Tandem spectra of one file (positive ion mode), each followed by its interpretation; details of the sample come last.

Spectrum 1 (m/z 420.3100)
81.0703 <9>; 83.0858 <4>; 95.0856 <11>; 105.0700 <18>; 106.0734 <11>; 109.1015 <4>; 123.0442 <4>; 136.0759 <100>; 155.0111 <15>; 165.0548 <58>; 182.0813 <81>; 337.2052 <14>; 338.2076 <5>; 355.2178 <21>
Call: Level 3: C25H41NO4 | [M+H]+ | Tyr-C16:0 or isomer | CCCCCCCCCCCCCCCC(=O)NC(Cc1ccc(O)cc1)C(=O)O Chain isomers are possible. Compound class: Carboxylic acids and derivatives. Retention time: 8.0 min.
Peaks: 81.0703 C6H9+; 83.0858 C6H11+; 95.0856 C7H11+; 105.0700 C8H9+; 109.1015 C8H13+; 123.0442 C7H7O2+; 136.0759 C8H10NO+; 165.0548 C9H9O3+; 182.0813 C9H12NO3+

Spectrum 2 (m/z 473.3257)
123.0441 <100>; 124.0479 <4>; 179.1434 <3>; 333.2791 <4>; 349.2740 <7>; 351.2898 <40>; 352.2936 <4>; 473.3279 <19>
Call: Level 4: C29H45O5+. Retention time: 8.1 min.
Peaks: 123.0441 C7H7O2+; 349.2740 C22H37O3+ (loss of C7H8O2); 351.2898 C22H39O3+ (loss of C7H6O2); 473.3279 C29H45O5+ precursor

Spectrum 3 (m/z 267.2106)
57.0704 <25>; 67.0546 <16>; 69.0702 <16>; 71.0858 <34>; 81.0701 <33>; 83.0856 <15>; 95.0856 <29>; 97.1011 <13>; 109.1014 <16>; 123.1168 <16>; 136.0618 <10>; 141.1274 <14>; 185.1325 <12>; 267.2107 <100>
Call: Composition C20H27+; not identified further. (p = 1.00). Retention time: 8.1 min.
Peaks: 57.0704 C4H9+; 67.0546 C5H7+; 69.0702 C5H9+ (loss of C15H18); 71.0858 C5H11+ (loss of C15H16); 81.0701 C6H9+ (loss of C14H18); 83.0856 C6H11+ (loss of C14H16); 95.0856 C7H11+ (loss of C13H16); 97.1011 C7H13+ (loss of C13H14); 109.1014 C8H13+ (loss of C12H14); 123.1168 C9H15+ (loss of C11H12); 185.1325 C14H17+ (loss of C6H10); 267.2107 C20H27+ precursor

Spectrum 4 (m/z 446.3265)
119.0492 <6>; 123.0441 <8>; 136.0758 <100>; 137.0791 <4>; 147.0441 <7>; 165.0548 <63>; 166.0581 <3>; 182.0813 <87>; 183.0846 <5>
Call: Composition C27H44NO4+; not identified further. Likely class: Carboxylic acids and derivatives. (p = 1.00). Retention time: 8.1 min.
Peaks: 119.0492 C8H7O+; 123.0441 C7H7O2+; 136.0758 C8H10NO+; 147.0441 C9H7O2+; 165.0548 C9H9O3+; 182.0813 C9H12NO3+

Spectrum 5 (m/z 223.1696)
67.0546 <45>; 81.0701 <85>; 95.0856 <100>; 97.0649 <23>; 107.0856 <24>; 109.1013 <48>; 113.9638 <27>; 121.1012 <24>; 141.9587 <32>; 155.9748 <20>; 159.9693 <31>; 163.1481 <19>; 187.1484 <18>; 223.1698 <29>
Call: Composition C14H23O2+; not identified further. (p = 1.00). Retention time: 8.1 min.
Peaks: 67.0546 C5H7+ (loss of C9H16O2); 81.0701 C6H9+ (loss of C8H14O2); 95.0856 C7H11+ (loss of C7H12O2); 97.0649 C6H9O+ (loss of C8H14O); 107.0856 C8H11+ (loss of C6H12O2); 109.1013 C8H13+ (loss of C6H10O2); 121.1012 C9H13+ (loss of C5H10O2); 163.1481 C12H19+ (loss of C2H4O2); 187.1484 C14H19+ (loss of 2 H2O); 223.1698 C14H23O2+ precursor

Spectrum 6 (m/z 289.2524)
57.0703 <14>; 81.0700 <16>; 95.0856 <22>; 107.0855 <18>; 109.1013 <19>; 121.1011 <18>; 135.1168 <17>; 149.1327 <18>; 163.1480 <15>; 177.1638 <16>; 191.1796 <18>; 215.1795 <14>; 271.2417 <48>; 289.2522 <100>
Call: Composition C20H33O+; not identified further. Likely class: Fatty Acyls. (p = 1.00). Retention time: 8.2 min.
Peaks: 57.0703 C4H9+; 81.0700 C6H9+; 95.0856 C7H11+ (loss of C13H22O); 107.0855 C8H11+ (loss of C12H22O); 109.1013 C8H13+ (loss of C12H20O); 121.1011 C9H13+ (loss of C11H20O); 135.1168 C10H15+ (loss of C10H18O); 149.1327 C11H17+ (loss of C9H16O); 163.1480 C12H19+ (loss of C8H14O); 177.1638 C13H21+ (loss of C7H12O); 191.1796 C14H23+ (loss of C6H10O); 215.1795 C16H23+ (loss of C4H10O); 271.2417 C20H31+ (loss of H2O); 289.2522 C20H33O+ precursor

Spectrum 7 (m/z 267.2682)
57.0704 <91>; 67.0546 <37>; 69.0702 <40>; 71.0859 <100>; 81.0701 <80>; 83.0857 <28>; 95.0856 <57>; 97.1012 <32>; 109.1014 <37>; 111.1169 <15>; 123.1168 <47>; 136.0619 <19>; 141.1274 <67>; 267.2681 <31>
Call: Composition C18H35O+; not identified further. Likely class: Fatty Acyls. (p = 1.00). Retention time: 8.2 min.
Peaks: 57.0704 C4H9+; 67.0546 C5H7+; 69.0702 C5H9+ (loss of C13H26O); 71.0859 C5H11+ (loss of C13H24O); 81.0701 C6H9+ (loss of C12H26O); 83.0857 C6H11+ (loss of C12H24O); 95.0856 C7H11+ (loss of C11H24O); 97.1012 C7H13+ (loss of C11H22O); 109.1014 C8H13+ (loss of C10H22O); 111.1169 C8H15+ (loss of C10H20O); 123.1168 C9H15+ (loss of C9H20O); 141.1274 C9H17O+ (loss of C9H18); 267.2681 C18H35O+ precursor

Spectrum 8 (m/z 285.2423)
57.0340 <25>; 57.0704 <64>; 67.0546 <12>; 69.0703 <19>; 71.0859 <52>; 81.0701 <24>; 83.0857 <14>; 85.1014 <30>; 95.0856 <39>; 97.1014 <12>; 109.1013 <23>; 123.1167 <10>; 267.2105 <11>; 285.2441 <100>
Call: Composition C17H33O3+; not identified further. Likely class: Glycerolipids. (p = 1.00). Retention time: 8.2 min.
Peaks: 57.0340 C3H5O+; 57.0704 C4H9+; 67.0546 C5H7+; 69.0703 C5H9+; 71.0859 C5H11+; 81.0701 C6H9+; 83.0857 C6H11+; 85.1014 C6H13+; 95.0856 C7H11+ (loss of C10H22O3); 97.1014 C7H13+ (loss of C10H20O3); 109.1013 C8H13+ (loss of C9H20O3); 123.1167 C9H15+ (loss of C8H18O3); 285.2441 C17H33O3+ precursor

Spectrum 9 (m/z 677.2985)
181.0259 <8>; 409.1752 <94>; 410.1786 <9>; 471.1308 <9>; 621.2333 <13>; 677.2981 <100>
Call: Unassigned. Retention time: 8.2 min.

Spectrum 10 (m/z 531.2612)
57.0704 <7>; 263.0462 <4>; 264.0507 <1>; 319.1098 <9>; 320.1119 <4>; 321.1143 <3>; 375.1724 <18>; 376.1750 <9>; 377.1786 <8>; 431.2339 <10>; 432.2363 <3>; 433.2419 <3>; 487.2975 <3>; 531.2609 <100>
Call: No confident match or formula. Retention time: 8.2 min.

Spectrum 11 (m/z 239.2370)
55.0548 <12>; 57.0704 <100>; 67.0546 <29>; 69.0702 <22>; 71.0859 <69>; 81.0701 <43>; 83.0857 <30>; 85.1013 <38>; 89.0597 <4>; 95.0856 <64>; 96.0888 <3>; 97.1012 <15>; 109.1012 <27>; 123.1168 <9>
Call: Composition C16H31O+; not identified further. Likely class: Fatty Acyls. (p = 1.00). Retention time: 8.2 min.
Peaks: 55.0548 C4H7+ (loss of C12H24O); 57.0704 C4H9+ (loss of C12H22O); 67.0546 C5H7+ (loss of C11H24O); 69.0702 C5H9+ (loss of C11H22O); 71.0859 C5H11+ (loss of C11H20O); 81.0701 C6H9+ (loss of C10H22O); 83.0857 C6H11+ (loss of C10H20O); 85.1013 C6H13+ (loss of C10H18O); 95.0856 C7H11+ (loss of C9H20O); 97.1012 C7H13+ (loss of C9H18O); 109.1012 C8H13+ (loss of C8H18O); 123.1168 C9H15+ (loss of C7H16O)

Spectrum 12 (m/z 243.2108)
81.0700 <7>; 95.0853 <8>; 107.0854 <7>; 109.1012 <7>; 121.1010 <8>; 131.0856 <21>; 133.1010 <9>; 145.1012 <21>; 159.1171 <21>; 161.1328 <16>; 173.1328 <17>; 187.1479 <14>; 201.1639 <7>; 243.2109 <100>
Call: Composition C18H27+; not identified further. (p = 1.00). Retention time: 8.2 min.
Peaks: 81.0700 C6H9+ (loss of C12H18); 95.0853 C7H11+ (loss of C11H16); 107.0854 C8H11+ (loss of C10H16); 109.1012 C8H13+ (loss of C10H14); 121.1010 C9H13+ (loss of C9H14); 131.0856 C10H11+ (loss of C8H16); 133.1010 C10H13+ (loss of C8H14); 145.1012 C11H13+ (loss of C7H14); 159.1171 C12H15+ (loss of C6H12); 161.1328 C12H17+ (loss of C6H10); 173.1328 C13H17+ (loss of C5H10); 187.1479 C14H19+ (loss of C4H8); 201.1639 C15H21+ (loss of C3H6); 243.2109 C18H27+ precursor
Ranked candidates for C18H28O [M+H-H2O]+: CCC=CCC=CCC=CC=CC(O)CC=CCC (in silico), p=0.04; CCC=CCC=CC=CC(O)CC=CCC=CCC (in silico), p=0.03; CCC=CCC=CCC=CCC=CC=CC(O)CC (in silico), p=0.03; not listed, p=0.90

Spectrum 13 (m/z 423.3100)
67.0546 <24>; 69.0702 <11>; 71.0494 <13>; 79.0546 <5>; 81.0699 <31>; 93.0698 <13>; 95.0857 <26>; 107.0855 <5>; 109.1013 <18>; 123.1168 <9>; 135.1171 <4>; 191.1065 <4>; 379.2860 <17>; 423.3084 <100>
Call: Composition C25H43O5+; not identified further. (p = 0.99). Retention time: 8.3 min.
Peaks: 67.0546 C5H7+; 69.0702 C5H9+; 71.0494 C4H7O+; 79.0546 C6H7+; 81.0699 C6H9+; 93.0698 C7H9+; 95.0857 C7H11+; 107.0855 C8H11+; 109.1013 C8H13+; 123.1168 C9H15+; 135.1171 C10H15+; 191.1065 C12H15O2+; 379.2860 C23H39O4+ (loss of C2H4O); 423.3084 C25H43O5+ precursor

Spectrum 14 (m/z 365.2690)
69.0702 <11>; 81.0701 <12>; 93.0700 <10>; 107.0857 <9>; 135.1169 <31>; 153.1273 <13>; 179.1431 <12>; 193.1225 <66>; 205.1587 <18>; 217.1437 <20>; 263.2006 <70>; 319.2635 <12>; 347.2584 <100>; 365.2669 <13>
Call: Composition C22H37O4+; not identified further. (p = 0.97). Retention time: 8.3 min.
Peaks: 69.0702 C5H9+; 81.0701 C6H9+; 93.0700 C7H9+; 107.0857 C8H11+; 135.1169 C10H15+; 153.1273 C10H17O+; 179.1431 C12H19O+ (loss of C10H18O3); 193.1225 C12H17O2+ (loss of C10H20O2); 205.1587 C14H21O+ (loss of C8H16O3); 217.1437 C11H21O4+ (loss of C11H16); 263.2006 C17H27O2+ (loss of C5H10O2); 319.2635 C21H35O2+ (loss of CH2O2); 347.2584 C22H35O3+ (loss of H2O); 365.2669 C22H37O4+ precursor

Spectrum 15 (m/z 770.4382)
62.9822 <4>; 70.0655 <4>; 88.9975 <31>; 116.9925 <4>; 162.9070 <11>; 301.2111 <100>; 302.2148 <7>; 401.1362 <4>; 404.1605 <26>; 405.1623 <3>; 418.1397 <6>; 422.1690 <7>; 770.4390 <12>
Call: No annotation. Retention time: 8.3 min.

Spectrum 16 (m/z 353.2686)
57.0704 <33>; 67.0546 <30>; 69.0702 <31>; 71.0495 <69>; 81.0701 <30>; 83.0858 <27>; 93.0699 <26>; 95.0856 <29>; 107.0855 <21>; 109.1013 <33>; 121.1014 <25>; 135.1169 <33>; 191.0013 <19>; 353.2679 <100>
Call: Composition C21H37O4+; not identified further. (p = 1.00). Retention time: 8.3 min.
Peaks: 57.0704 C4H9+; 67.0546 C5H7+; 69.0702 C5H9+; 71.0495 C4H7O+; 81.0701 C6H9+; 83.0858 C6H11+; 93.0699 C7H9+; 95.0856 C7H11+; 107.0855 C8H11+; 109.1013 C8H13+; 121.1014 C9H13+; 135.1169 C10H15+; 353.2679 C21H37O4+ precursor

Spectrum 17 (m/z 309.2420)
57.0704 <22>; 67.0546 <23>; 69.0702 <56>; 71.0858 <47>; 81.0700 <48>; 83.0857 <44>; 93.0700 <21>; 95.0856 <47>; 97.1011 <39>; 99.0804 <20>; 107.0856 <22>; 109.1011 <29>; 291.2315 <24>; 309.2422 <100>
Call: Composition C19H33O3+; not identified further. Likely class: Fatty Acyls. (p = 1.00). Retention time: 8.3 min.
Peaks: 57.0704 C4H9+; 67.0546 C5H7+; 69.0702 C5H9+; 71.0858 C5H11+; 81.0700 C6H9+; 83.0857 C6H11+; 93.0700 C7H9+; 95.0856 C7H11+; 97.1011 C7H13+; 99.0804 C6H11O+; 107.0856 C8H11+; 109.1011 C8H13+; 291.2315 C19H31O2+ (loss of H2O); 309.2422 C19H33O3+ precursor

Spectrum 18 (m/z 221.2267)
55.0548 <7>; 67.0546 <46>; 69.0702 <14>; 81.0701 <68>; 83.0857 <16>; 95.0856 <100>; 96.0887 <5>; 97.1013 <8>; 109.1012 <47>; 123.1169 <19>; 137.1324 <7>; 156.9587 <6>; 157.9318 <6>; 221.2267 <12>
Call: Composition C16H29+; not identified further. (p = 1.00). Retention time: 8.3 min.
Peaks: 55.0548 C4H7+ (loss of C12H22); 67.0546 C5H7+ (loss of C11H22); 69.0702 C5H9+ (loss of C11H20); 81.0701 C6H9+ (loss of C10H20); 83.0857 C6H11+ (loss of C10H18); 95.0856 C7H11+ (loss of C9H18); 97.1013 C7H13+ (loss of C9H16); 109.1012 C8H13+ (loss of C8H16); 123.1169 C9H15+ (loss of C7H14); 137.1324 C10H17+ (loss of C6H12); 221.2267 C16H29+ precursor

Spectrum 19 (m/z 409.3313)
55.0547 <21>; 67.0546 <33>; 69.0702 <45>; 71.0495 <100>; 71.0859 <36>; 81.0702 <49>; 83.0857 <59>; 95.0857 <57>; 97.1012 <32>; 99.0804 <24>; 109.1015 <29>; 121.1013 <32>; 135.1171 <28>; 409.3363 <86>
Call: No confident match or formula. Retention time: 8.4 min.

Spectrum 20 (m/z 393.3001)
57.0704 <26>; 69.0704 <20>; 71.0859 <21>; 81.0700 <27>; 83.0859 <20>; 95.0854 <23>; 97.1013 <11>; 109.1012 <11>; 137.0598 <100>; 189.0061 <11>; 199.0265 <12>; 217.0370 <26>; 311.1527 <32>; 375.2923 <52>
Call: Composition C24H41O4+; not identified further. (p = 0.97). Retention time: 8.4 min.
Peaks: 57.0704 C4H9+; 69.0704 C5H9+; 71.0859 C5H11+; 81.0700 C6H9+; 83.0859 C6H11+; 95.0854 C7H11+; 97.1013 C7H13+; 109.1012 C8H13+; 137.0598 C8H9O2+

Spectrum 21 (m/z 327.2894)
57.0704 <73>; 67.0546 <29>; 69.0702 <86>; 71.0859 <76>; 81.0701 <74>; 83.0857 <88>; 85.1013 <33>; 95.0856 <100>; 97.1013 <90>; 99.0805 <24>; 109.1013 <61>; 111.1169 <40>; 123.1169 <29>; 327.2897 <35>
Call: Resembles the [M+H-H2O]+ spectrum of MG 18:1 (m/z 339.2894); the precursor differs by -C. Ion formula C20H39O3+. The formula is firmer than the structure. Retention time: 8.4 min.
Peaks: 57.0704 C4H9+; 67.0546 C5H7+; 69.0702 C5H9+; 71.0859 C5H11+; 81.0701 C6H9+; 83.0857 C6H11+; 85.1013 C6H13+; 95.0856 C7H11+; 97.1013 C7H13+; 99.0805 C6H11O+; 109.1013 C8H13+; 111.1169 C8H15+; 123.1169 C9H15+; 327.2897 C20H39O3+ precursor

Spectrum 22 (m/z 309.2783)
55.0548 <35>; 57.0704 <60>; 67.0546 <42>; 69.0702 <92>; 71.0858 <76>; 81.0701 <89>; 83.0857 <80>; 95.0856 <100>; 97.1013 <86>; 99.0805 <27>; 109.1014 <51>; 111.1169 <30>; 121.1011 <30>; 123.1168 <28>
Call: Composition C20H37O2+; not identified further. Likely class: Fatty Acyls. (p = 1.00). Retention time: 8.4 min.
Peaks: 55.0548 C4H7+; 57.0704 C4H9+; 67.0546 C5H7+; 69.0702 C5H9+; 71.0858 C5H11+; 81.0701 C6H9+; 83.0857 C6H11+; 95.0856 C7H11+; 97.1013 C7H13+; 99.0805 C6H11O+; 109.1014 C8H13+; 111.1169 C8H15+ (loss of C12H22O2); 121.1011 C9H13+ (loss of C11H24O2); 123.1168 C9H15+ (loss of C11H22O2)

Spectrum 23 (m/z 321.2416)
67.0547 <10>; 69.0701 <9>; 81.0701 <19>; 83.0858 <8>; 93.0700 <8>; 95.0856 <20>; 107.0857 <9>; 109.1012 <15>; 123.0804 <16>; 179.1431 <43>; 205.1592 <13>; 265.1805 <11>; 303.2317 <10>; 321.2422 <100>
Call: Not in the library, but it fragments like FA 18:4 offset by +44.0262 = +C2H4O. So [M+H]+ of C20H32O3. The link is tentative. Retention time: 8.4 min.
Peaks: 67.0547 C5H7+; 69.0701 C5H9+; 81.0701 C6H9+; 83.0858 C6H11+; 93.0700 C7H9+; 95.0856 C7H11+; 107.0857 C8H11+; 109.1012 C8H13+; 123.0804 C8H11O+ (loss of C12H22O2); 179.1431 C12H19O+ (loss of C8H14O2); 205.1592 C14H21O+ (loss of C6H12O2); 265.1805 C16H25O3+ (loss of C4H8); 303.2317 C20H31O2+ (loss of H2O); 321.2422 C20H33O3+ precursor

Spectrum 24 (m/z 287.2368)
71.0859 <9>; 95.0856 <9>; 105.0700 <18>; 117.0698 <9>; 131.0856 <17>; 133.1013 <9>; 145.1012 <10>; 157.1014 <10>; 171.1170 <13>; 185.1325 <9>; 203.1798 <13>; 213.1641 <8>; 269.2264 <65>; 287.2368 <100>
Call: Composition C20H31O+; not identified further. Likely class: Fatty Acyls. (p = 1.00). Retention time: 8.4 min.
Peaks: 71.0859 C5H11+; 95.0856 C7H11+ (loss of C13H20O); 105.0700 C8H9+ (loss of C12H22O); 117.0698 C9H9+ (loss of C11H22O); 131.0856 C10H11+ (loss of C10H20O); 133.1013 C10H13+ (loss of C10H18O); 145.1012 C11H13+ (loss of C9H18O); 157.1014 C12H13+ (loss of C8H18O); 171.1170 C13H15+ (loss of C7H16O); 185.1325 C14H17+ (loss of C6H14O); 203.1798 C15H23+ (loss of C5H8O); 213.1641 C16H21+ (loss of C4H10O); 269.2264 C20H29+ (loss of H2O); 287.2368 C20H31O+ precursor

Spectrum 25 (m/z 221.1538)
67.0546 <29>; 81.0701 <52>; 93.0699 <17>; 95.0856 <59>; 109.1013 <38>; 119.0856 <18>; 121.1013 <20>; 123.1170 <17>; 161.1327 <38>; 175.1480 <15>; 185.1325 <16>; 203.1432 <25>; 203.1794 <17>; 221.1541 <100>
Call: Composition C14H21O2+; not identified further. (p = 0.99). Retention time: 8.4 min.
Peaks: 67.0546 C5H7+ (loss of C9H14O2); 81.0701 C6H9+ (loss of C8H12O2); 93.0699 C7H9+ (loss of C7H12O2); 95.0856 C7H11+ (loss of C7H10O2); 109.1013 C8H13+ (loss of C6H8O2); 119.0856 C9H11+ (loss of C5H10O2); 121.1013 C9H13+ (loss of C5H8O2); 123.1170 C9H15+ (loss of C5H6O2); 161.1327 C12H17+ (loss of C2H4O2); 175.1480 C13H19+ (loss of CH2O2); 185.1325 C14H17+ (loss of 2 H2O); 203.1432 C14H19O+ (loss of H2O); 221.1541 C14H21O2+ precursor

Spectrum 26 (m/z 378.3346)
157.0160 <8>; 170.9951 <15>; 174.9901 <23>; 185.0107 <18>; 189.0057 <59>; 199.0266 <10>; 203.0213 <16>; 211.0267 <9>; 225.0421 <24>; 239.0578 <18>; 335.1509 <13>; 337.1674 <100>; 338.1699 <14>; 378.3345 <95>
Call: No annotation. Retention time: 8.4 min.

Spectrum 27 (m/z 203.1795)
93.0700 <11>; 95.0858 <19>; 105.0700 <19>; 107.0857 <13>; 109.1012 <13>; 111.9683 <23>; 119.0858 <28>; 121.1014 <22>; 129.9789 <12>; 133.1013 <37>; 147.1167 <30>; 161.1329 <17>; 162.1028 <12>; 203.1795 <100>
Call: Composition C15H23+; not identified further. (p = 1.00). Retention time: 8.4 min.
Peaks: 93.0700 C7H9+ (loss of C8H14); 95.0858 C7H11+ (loss of C8H12); 105.0700 C8H9+ (loss of C7H14); 107.0857 C8H11+ (loss of C7H12); 109.1012 C8H13+ (loss of C7H10); 119.0858 C9H11+ (loss of C6H12); 121.1014 C9H13+ (loss of C6H10); 133.1013 C10H13+ (loss of C5H10); 147.1167 C11H15+ (loss of C4H8); 161.1329 C12H17+ (loss of C3H6); 203.1795 C15H23+ precursor

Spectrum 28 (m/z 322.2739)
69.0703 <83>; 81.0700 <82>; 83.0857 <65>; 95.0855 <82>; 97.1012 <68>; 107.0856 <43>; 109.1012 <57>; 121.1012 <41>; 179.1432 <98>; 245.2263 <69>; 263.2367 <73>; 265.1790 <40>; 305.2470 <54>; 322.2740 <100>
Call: Composition C20H36NO2+; not identified further. (p = 1.00). Retention time: 8.5 min.
Peaks: 69.0703 C5H9+; 81.0700 C6H9+; 83.0857 C6H11+; 95.0855 C7H11+; 97.1012 C7H13+; 107.0856 C8H11+; 109.1012 C8H13+; 121.1012 C9H13+; 179.1432 C12H19O+ (loss of C8H17NO); 245.2263 C18H29+ (loss of C2H7NO2); 263.2367 C18H31O+ (loss of C2H5NO); 305.2470 C20H33O2+ (loss of NH3); 322.2740 C20H36NO2+ precursor

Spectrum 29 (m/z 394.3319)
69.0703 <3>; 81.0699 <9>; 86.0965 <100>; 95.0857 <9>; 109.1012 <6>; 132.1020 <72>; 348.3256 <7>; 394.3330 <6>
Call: C24H43NO3, seen as [M+H]+: FA 18:2 amide of leucine. Double-bond position and branching are not determined. Class: N-acyl amide. Retention time: 8.5 min.
Peaks: 69.0703 C5H9+; 81.0699 C6H9+; 86.0965 C5H12N+; 95.0857 C7H11+; 109.1012 C8H13+; 132.1020 C6H14NO2+; 348.3256 C23H42NO+ (loss of CH2O2); 394.3330 C24H44NO3+ precursor

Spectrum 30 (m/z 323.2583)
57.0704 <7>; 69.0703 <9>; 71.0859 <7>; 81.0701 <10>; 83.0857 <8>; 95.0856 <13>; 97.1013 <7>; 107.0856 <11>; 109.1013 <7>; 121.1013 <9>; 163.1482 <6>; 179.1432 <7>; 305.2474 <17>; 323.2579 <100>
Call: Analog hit: FA 18:1 | [M+H-H2O]+ | delta +58.0055 | +C2H2O2. Ion formula C20H35O3+. The scaffold is a hypothesis. Retention time: 8.5 min.
Peaks: 57.0704 C4H9+; 69.0703 C5H9+; 71.0859 C5H11+; 81.0701 C6H9+; 83.0857 C6H11+; 95.0856 C7H11+; 97.1013 C7H13+; 107.0856 C8H11+; 109.1013 C8H13+; 121.1013 C9H13+; 163.1482 C12H19+ (loss of C8H16O3); 305.2474 C20H33O2+ (loss of H2O); 323.2579 C20H35O3+ precursor

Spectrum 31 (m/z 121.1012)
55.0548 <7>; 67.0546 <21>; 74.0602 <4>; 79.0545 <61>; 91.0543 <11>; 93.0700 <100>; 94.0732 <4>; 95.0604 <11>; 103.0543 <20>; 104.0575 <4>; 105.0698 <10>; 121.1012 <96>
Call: Composition C9H13+; not identified further. May be an in-source fragment. (p = 1.00). Retention time: 8.5 min.
Peaks: 55.0548 C4H7+ (loss of C5H6); 67.0546 C5H7+ (loss of C4H6); 79.0545 C6H7+ (loss of C3H6); 91.0543 C7H7+ (loss of C2H6); 93.0700 C7H9+ (loss of C2H4); 105.0698 C8H9+ (loss of CH4); 121.1012 C9H13+ precursor

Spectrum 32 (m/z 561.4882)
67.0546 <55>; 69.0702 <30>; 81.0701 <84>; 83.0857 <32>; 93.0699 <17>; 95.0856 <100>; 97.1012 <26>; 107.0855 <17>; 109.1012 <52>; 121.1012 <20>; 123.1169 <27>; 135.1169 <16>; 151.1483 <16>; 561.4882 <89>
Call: Composition C36H65O4+; not identified further. (p = 1.00). Retention time: 8.5 min.
Peaks: 67.0546 C5H7+; 69.0702 C5H9+; 81.0701 C6H9+; 83.0857 C6H11+; 93.0699 C7H9+; 95.0856 C7H11+; 97.1012 C7H13+; 107.0855 C8H11+; 109.1012 C8H13+; 121.1012 C9H13+; 123.1169 C9H15+; 135.1169 C10H15+; 151.1483 C11H19+; 561.4882 C36H65O4+ precursor

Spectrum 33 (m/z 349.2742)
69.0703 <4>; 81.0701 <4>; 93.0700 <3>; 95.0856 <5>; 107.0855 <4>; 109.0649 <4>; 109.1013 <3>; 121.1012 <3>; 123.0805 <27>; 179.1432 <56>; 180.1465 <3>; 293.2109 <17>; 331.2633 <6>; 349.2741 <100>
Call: Composition C22H37O3+; not identified further. (p = 1.00). Retention time: 8.5 min.
Peaks: 69.0703 C5H9+; 81.0701 C6H9+; 93.0700 C7H9+; 95.0856 C7H11+; 107.0855 C8H11+; 109.0649 C7H9O+; 109.1013 C8H13+; 121.1012 C9H13+; 123.0805 C8H11O+; 179.1432 C12H19O+ (loss of C10H18O2); 293.2109 C18H29O3+ (loss of C4H8); 331.2633 C22H35O2+ (loss of H2O); 349.2741 C22H37O3+ precursor

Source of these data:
Sample origin: Escherichia coli
MS platform: Q Exactive
Preparation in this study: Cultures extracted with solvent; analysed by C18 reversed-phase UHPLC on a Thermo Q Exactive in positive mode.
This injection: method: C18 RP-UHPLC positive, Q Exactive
Project: cheese cultures - Jan 2018
Tags: cheese, bacteria, fungi, untargeted
